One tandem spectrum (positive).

Scan(spectrum_id=1, pepmass=822.6362, charge="1+", peaks=[(89.0603,7),(104.1070,8,"C5H14NO+"),(184.0739,100),(185.0635,6),(591.4076,6),(640.5984,10),(766.6141,6,"C45H85NO6P+ loss of C3H4O"),(809.6529,6),(818.5062,7),(822.6422,13,"C48H89NO7P+ (precursor)")])
Interpretation: [M+H]+ of PC O-40:5, C48H88NO7P (rule-based lipid annotation). Eluted at 489 s.

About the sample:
Organism: Homo sapiens
Instrument: maXis
Run details: clinical group: inflammatory bowel disease; material: blood serum
Data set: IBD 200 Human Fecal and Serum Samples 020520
